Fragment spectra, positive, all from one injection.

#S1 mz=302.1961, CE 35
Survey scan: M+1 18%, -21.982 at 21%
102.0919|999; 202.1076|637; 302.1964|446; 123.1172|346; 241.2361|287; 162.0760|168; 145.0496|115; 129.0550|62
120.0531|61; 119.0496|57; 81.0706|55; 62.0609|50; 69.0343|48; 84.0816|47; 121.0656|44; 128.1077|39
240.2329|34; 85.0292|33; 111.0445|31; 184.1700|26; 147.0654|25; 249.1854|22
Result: Ion C15H28NO5+, likely [M+H]+ of C15H27NO5; structure open. (p = 0.96). Observed at 2.0 min.
Structure candidates for C15H27NO5 [M+H]+, most likely first: CC1(C)CC(O)CC(C)(C)N1CCOC(=O)CCC(=O)O, p=0.30; CC1(C)CC(OC(=O)CCC(=O)O)CC(C)(C)N1CCO, p=0.30; something else, p=0.40
Assigned peaks: 302.1964: C15H28NO5+ (precursor); 202.1076: C9H16NO4+ (C6H12O lost); 162.0760: C6H12NO4+ (C9H16O lost); 145.0496: C6H9O4+ (C9H19NO lost); 129.0550: C6H9O3+ (C9H19NO2 lost); 123.1172: C9H15+ (C6H13NO5 lost); 121.0656: C8H9O+ (C7H19NO4 lost); 119.0496: C8H7O+ (C7H21NO4 lost); 102.0919: C5H12NO+; 84.0816: C5H10N+; 81.0706: C6H9+; 69.0343: C4H5O+; 62.0609: C2H8NO+

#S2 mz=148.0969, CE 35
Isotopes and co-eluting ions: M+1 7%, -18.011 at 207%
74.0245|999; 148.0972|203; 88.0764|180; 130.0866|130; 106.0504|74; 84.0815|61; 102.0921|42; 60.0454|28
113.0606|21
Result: The ion is C6H14NO3+. Likely class: Carboxylic acids and derivatives. (p = 1.00). Observed at 5.6 min.
Assigned peaks: 148.0972: C6H14NO3+ (precursor); 130.0866: C6H12NO2+ (H2O lost); 106.0504: C3H8NO3+ (C3H6 lost); 102.0921: C5H12NO+ (CH2O2 lost); 88.0764: C4H10NO+ (C2H4O2 lost); 84.0815: C5H10N+ (CH2O2 + H2O lost); 74.0245: C2H4NO2+ (C4H10O lost)

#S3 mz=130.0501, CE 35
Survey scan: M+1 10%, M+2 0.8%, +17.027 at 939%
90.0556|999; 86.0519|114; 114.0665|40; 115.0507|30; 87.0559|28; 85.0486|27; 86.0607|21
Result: The ion is C5H8NO3+. This ion alone may not settle the call. (p = 0.97). Observed at 7.8 min.

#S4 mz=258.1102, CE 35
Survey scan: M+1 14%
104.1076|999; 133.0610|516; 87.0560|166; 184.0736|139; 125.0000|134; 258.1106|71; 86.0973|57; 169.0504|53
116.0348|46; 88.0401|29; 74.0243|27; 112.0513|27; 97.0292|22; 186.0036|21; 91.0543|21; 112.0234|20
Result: The ion is C8H21NO6P+. (p = 0.90). Observed at 7.8 min.
Assigned peaks: 258.1106: C8H21NO6P+ (precursor); 184.0736: C5H15NO4P+ (C3H6O2 lost); 125.0000: C2H6O4P+ (C6H15NO2 lost); 116.0348: C4H6NO3+ (C4H15O3P lost); 104.1076: C5H14NO+ (C3H7O5P lost); 86.0973: C5H12N+ (C3H9O6P lost)

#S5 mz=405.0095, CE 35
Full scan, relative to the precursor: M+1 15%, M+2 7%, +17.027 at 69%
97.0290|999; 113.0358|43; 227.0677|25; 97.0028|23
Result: [M+H]+, C9H14N2O12P2, O=c1nc(O)ccn1C1OC(COP(=O)(O)OP(=O)(O)O)C(O)C1O, Uridine 5'-diphosphate [level 2]. Belongs to Pyrimidine nucleotides. Observed at 9.7 min.
Assigned peaks: 97.0290: C5H5O2+

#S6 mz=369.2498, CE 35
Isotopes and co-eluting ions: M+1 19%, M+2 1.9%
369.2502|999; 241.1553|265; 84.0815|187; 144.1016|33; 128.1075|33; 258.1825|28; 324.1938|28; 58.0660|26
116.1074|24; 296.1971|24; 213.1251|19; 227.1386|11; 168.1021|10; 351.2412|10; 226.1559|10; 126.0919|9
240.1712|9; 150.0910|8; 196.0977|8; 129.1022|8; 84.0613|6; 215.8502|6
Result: Tentative composition C18H33N4O4+. (p = 0.81). Observed at 10.7 min.
Assigned peaks: 369.2502: C18H33N4O4+ (precursor); 324.1938: C16H26N3O4+ (C2H7N lost); 296.1971: C15H26N3O3+ (C3H7NO lost); 258.1825: C12H24N3O3+ (C6H9NO lost); 241.1553: C12H21N2O3+ (C6H12N2O lost); 213.1251: C10H17N2O3+ (C8H16N2O lost); 144.1016: C7H14NO2+; 128.1075: C7H14NO+; 116.1074: C6H14NO+; 84.0815: C5H10N+; 58.0660: C3H8N+

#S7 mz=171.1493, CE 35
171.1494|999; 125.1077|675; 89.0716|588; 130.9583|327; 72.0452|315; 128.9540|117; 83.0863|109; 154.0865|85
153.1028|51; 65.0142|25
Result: Ion C9H19N2O+, likely [M+H]+ of C9H18N2O; structure open. (p = 0.93). Observed at 16.2 min.
Structure candidates for C9H18N2O [M+H]+, most likely first: 3-Cyclohexyl-1,1-dimethylurea, CN(C)C(=O)NC1CCCCC1, p=0.32; something else, p=0.68
Assigned peaks: 171.1494: C9H19N2O+ (precursor); 125.1077: C7H13N2+ (C2H6O lost); 89.0716: C3H9N2O+ (C6H10 lost); 83.0863: C6H11+ (C3H8N2O lost); 72.0452: C3H6NO+ (C6H13N lost)

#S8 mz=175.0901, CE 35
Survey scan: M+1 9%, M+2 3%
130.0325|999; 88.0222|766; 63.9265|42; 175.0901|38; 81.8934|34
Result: The ion is C7H15N2OS+. (p = 0.92). Observed at 22.0 min.
Structure candidates for C7H14N2OS [M+H]+, most likely first: N,N-dimethylmorpholine-4-carbothioamide, CN(C)C(=S)N1CCOCC1, p=0.33; 1,1,3-trimethyl-3-(2-oxopropyl)thiourea, CC(=O)CN(C)C(=S)N(C)C, p=0.05; something else, p=0.62
Assigned peaks: 175.0901: C7H15N2OS+ (precursor); 130.0325: C5H8NOS+ (C2H7N lost); 88.0222: C3H6NS+ (C4H9NO lost)

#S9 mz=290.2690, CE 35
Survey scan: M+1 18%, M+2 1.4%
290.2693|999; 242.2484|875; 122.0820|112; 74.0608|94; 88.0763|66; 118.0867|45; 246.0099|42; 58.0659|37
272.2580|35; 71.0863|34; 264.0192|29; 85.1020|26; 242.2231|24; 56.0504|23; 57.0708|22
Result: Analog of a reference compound (CCCCCCCCCCCCCNC(CO)C(=O)O); mass difference +2.0157, +H2. Ion C16H36NO3+, neutral C16H35NO3. The scaffold is a hypothesis. Observed at 22.8 min.
Assigned peaks: 290.2693: C16H36NO3+ (precursor); 272.2580: C16H34NO2+ (H2O lost); 242.2484: C15H32NO+ (CH4O2 lost); 85.1020: C6H13+; 74.0608: C3H8NO+; 71.0863: C5H11+; 58.0659: C3H8N+; 57.0708: C4H9+; 56.0504: C3H6N+

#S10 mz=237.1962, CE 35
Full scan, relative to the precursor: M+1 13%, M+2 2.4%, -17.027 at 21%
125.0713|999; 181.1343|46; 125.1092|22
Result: Ion C14H25N2O+, likely [M+H]+ of C14H24N2O; structure open. (p = 0.98). Observed at 23.1 min.
Assigned peaks: 181.1343: C10H17N2O+ (C4H8 lost); 125.0713: C6H9N2O+ (C8H16 lost)

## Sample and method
Sample origin: Mus musculus
Mass spectrometer: Thermo Q Exactive Orbitrap
Study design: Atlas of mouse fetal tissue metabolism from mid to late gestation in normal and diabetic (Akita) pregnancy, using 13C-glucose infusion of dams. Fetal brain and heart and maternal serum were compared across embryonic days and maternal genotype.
Time: embryonic day 10
Health: diabetic pregnancy (hyperglycemic)
Treatment: 13C-glucose infusion of dam for 3 hours
Genotype: Akita diabetic dam
Material: fetal heart
Project: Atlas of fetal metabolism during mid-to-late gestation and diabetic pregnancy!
